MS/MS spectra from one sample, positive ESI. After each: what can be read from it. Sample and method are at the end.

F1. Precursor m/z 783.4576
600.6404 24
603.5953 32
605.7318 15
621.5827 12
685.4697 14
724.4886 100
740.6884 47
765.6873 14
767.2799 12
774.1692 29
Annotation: Not annotated. Eluted at 64.1 min.

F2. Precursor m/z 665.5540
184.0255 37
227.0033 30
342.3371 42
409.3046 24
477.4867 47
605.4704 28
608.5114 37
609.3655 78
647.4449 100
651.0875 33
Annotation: No annotation. Eluted at 23.4 min.

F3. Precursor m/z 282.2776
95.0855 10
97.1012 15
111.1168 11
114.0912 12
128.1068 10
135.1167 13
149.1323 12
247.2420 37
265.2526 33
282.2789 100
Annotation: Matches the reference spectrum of FA 18:1 amide: C18H35NO, ion [M+H]+. Eluted at 23.0 min.
Annotated peaks: 95.0855 = C7H11+; 97.1012 = C7H13+; 111.1168 = C8H15+; 114.0912 = C6H12NO+; 128.1068 = C7H14NO+; 135.1167 = C10H15+; 149.1323 = C11H17+; 247.2420 = C18H31+ (H2O + NH3 lost); 265.2526 = C18H33O+ (NH3 lost); 282.2789 = C18H36NO+ (precursor)

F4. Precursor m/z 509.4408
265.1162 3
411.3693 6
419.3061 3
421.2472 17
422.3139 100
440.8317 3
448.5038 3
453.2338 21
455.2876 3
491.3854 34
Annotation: Unassigned. Eluted at 19.4 min.

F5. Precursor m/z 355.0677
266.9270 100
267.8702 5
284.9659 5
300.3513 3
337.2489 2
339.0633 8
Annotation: Unknown. Eluted at 69.2 min.

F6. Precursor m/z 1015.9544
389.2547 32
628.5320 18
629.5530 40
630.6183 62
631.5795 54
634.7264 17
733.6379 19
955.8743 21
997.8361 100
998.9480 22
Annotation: Unknown. Eluted at 63.8 min.

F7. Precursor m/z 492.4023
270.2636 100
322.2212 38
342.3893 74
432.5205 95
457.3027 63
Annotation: Not annotated. Eluted at 63.6 min.

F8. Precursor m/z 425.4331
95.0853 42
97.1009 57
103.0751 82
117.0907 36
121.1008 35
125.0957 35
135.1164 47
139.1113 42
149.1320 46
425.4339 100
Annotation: Composition C28H57O2+; not identified further. Eluted at 63.7 min.
Annotated peaks: 95.0853 = C7H11+; 97.1009 = C7H13+; 103.0751 = C5H11O2+; 117.0907 = C6H13O2+; 121.1008 = C9H13+; 125.0957 = C8H13O+; 135.1164 = C10H15+; 139.1113 = C9H15O+; 149.1320 = C11H17+; 425.4339 = C28H57O2+ (precursor)

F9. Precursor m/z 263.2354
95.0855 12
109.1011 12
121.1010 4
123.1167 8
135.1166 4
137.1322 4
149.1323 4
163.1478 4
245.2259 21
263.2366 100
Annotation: Composition C18H31O+; not identified further. Likely class: Fatty Acyls. Eluted at 22.4 min.
Annotated peaks: 95.0855 = C7H11+; 109.1011 = C8H13+; 121.1010 = C9H13+; 123.1167 = C9H15+; 135.1166 = C10H15+; 137.1322 = C10H17+; 149.1323 = C11H17+; 163.1478 = C12H19+; 245.2259 = C18H29+ (H2O lost); 263.2366 = C18H31O+ (precursor)

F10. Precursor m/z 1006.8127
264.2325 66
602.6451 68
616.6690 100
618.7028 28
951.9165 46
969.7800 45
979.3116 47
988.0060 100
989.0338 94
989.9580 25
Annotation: No confident match or formula. Eluted at 68.1 min.

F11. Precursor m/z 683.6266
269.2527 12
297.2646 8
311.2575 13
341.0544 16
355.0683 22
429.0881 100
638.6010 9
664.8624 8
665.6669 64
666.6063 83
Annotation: No annotation. Eluted at 65.2 min.

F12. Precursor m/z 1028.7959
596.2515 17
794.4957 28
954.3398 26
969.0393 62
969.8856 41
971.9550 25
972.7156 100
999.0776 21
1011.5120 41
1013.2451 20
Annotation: No annotation. Eluted at 66.0 min.

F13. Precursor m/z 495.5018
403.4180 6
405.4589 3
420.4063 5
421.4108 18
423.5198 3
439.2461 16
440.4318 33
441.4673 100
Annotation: Not annotated. Eluted at 65.0 min.

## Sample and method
Organism or sample type: Mus musculus
Instrument: LTQ Orbitrap Velos
Time: 6 days
Method: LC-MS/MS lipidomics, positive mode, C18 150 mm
Material: brain cortex
Strain: C57BL/6J
Extract: MPLEx chloroform/methanol, lipid phase
Treatment: mock (PBS)
Dataset: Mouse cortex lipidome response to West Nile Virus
